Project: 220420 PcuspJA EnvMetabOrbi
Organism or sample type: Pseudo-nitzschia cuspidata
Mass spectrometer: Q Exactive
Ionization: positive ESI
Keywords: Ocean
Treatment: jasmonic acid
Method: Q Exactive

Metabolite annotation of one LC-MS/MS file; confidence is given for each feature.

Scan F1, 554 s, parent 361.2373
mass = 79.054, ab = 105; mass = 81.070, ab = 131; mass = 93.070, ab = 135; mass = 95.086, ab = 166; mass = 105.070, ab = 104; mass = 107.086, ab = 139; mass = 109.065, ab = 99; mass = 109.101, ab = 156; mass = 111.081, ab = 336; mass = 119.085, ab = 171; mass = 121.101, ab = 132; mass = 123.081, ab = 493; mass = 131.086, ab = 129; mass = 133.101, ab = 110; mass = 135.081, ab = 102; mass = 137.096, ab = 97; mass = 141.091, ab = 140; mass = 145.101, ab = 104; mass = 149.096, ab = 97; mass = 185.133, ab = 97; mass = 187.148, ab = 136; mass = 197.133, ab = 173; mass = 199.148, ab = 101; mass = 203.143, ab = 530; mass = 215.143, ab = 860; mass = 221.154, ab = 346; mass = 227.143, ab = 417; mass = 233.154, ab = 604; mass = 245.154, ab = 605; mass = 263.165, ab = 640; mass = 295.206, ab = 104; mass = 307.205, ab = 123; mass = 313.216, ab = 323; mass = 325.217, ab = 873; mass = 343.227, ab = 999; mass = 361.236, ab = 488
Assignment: Ion formula C22H33O4+; adduct and structure open.
Annotated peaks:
361.236 precursor
343.227 C22H31O3+
325.217 C22H29O2+
313.216 C21H29O2+
307.205 C22H27O+
295.206 C21H27O+
263.165 C16H23O3+
245.154 C16H21O2+
233.154 C15H21O2+
227.143 C16H19O+
221.154 C14H21O2+
215.143 C15H19O+
203.143 C14H19O+
199.148 C15H19+
197.133 C15H17+
187.148 C14H19+
185.133 C14H17+
149.096 C10H13O+
145.101 C11H13+
141.091 C8H13O2+
135.081 C9H11O+
131.086 C10H11+
119.085 C9H11+
111.081 C7H11O+
109.101 C8H13+
109.065 C7H9O+
107.086 C8H11+
105.070 C8H9+
95.086 C7H11+
93.070 C7H9+
81.070 C6H9+
79.054 C6H7+

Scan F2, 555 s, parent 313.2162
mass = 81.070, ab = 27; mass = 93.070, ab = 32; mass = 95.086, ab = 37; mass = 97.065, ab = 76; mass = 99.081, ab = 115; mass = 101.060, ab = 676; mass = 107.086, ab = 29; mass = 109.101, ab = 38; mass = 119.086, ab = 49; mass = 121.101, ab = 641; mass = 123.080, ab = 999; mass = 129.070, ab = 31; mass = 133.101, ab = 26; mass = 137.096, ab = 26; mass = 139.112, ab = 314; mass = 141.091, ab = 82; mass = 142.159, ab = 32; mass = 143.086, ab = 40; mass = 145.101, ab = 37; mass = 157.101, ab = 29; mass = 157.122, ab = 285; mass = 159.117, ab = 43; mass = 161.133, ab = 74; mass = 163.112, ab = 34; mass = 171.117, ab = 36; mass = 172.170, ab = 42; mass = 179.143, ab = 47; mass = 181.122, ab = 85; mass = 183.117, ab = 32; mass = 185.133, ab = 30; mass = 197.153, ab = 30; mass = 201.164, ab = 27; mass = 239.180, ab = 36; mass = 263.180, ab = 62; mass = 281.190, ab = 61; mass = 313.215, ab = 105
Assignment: Ion formula C21H29O2+; adduct and structure open.
Annotated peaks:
313.215 precursor
281.190 C20H25O+
263.180 C20H23+
181.122 C11H17O2+
179.143 C12H19O+
161.133 C12H17+
159.117 C12H15+
157.122 C9H17O2+
141.091 C8H13O2+
139.112 C9H15O+
119.086 C9H11+
101.060 C5H9O2+
99.081 C6H11O+
97.065 C6H9O+

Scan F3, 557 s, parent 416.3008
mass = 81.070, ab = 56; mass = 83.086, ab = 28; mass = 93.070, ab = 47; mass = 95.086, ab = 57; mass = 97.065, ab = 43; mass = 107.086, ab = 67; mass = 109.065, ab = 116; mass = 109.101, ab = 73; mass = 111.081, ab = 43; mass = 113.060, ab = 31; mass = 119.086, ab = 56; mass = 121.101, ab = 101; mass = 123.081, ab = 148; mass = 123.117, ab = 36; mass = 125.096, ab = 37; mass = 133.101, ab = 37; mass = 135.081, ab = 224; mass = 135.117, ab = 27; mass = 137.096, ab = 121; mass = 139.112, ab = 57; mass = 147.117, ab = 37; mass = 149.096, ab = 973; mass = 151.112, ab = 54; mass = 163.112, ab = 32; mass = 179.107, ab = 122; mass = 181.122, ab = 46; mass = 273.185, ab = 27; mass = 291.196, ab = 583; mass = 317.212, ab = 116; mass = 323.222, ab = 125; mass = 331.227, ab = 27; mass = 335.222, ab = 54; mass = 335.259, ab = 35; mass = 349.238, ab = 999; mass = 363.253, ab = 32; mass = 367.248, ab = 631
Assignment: Ion C22H42NO6+, likely [M+NH4]+ of C22H38O6; structure open.
Annotated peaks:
367.248 C21H35O5+
349.238 C21H33O4+
335.222 C20H31O4+
323.222 C19H31O4+
317.212 C20H29O3+
181.122 C11H17O2+
179.107 C11H15O2+
151.112 C10H15O+
149.096 C10H13O+
139.112 C9H15O+
135.081 C9H11O+
119.086 C9H11+
111.081 C7H11O+
109.101 C8H13+
109.065 C7H9O+
107.086 C8H11+
97.065 C6H9O+
95.086 C7H11+
93.070 C7H9+
81.070 C6H9+

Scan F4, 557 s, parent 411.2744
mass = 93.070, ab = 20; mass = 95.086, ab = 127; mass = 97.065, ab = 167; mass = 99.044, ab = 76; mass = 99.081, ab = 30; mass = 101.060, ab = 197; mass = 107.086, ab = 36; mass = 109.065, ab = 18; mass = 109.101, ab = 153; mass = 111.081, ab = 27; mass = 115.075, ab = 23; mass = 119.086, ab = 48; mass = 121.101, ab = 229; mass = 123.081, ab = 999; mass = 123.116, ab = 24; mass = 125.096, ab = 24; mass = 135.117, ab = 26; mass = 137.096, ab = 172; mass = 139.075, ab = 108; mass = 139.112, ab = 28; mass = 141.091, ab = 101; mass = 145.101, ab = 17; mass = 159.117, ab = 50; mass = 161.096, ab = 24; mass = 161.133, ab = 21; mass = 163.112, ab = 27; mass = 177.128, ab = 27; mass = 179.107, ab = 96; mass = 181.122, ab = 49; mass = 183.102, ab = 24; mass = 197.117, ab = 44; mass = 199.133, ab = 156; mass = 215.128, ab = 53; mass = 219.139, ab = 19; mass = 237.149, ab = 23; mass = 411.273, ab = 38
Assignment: Tentative composition C23H39O6+.
Annotated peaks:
411.273 precursor
215.128 C11H19O4+
199.133 C11H19O3+
197.117 C11H17O3+
181.122 C11H17O2+
179.107 C11H15O2+
159.117 C12H15+
141.091 C8H13O2+
139.075 C8H11O2+
119.086 C9H11+
109.101 C8H13+
101.060 C5H9O2+
99.044 C5H7O2+
97.065 C6H9O+
95.086 C7H11+

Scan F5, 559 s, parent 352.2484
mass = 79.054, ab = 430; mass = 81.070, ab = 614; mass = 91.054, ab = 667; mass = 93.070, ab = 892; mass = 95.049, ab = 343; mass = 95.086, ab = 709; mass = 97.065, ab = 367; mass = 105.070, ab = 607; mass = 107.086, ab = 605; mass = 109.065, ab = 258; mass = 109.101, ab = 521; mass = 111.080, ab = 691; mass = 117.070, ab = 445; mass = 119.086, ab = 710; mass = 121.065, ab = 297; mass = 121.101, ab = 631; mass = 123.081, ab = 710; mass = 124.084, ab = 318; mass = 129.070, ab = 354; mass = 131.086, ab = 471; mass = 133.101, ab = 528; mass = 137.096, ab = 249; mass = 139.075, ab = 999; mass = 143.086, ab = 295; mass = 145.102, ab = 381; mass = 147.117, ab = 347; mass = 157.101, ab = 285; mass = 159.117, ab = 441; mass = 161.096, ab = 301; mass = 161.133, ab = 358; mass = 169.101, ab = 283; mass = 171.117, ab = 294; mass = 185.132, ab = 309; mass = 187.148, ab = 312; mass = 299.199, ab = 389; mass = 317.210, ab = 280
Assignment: Ion C20H34NO4+, likely [M+NH4]+ of C20H30O4; structure open.
Annotated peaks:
187.148 C14H19+
185.132 C14H17+
171.117 C13H15+
169.101 C13H13+
161.133 C12H17+
161.096 C11H13O+
159.117 C12H15+
157.101 C12H13+
147.117 C11H15+
145.102 C11H13+
143.086 C11H11+
139.075 C8H11O2+
131.086 C10H11+
129.070 C10H9+
121.065 C8H9O+
119.086 C9H11+
117.070 C9H9+
111.080 C7H11O+
109.101 C8H13+
109.065 C7H9O+
107.086 C8H11+
105.070 C8H9+
97.065 C6H9O+
95.086 C7H11+
95.049 C6H7O+
93.070 C7H9+
91.054 C7H7+
81.070 C6H9+
79.054 C6H7+
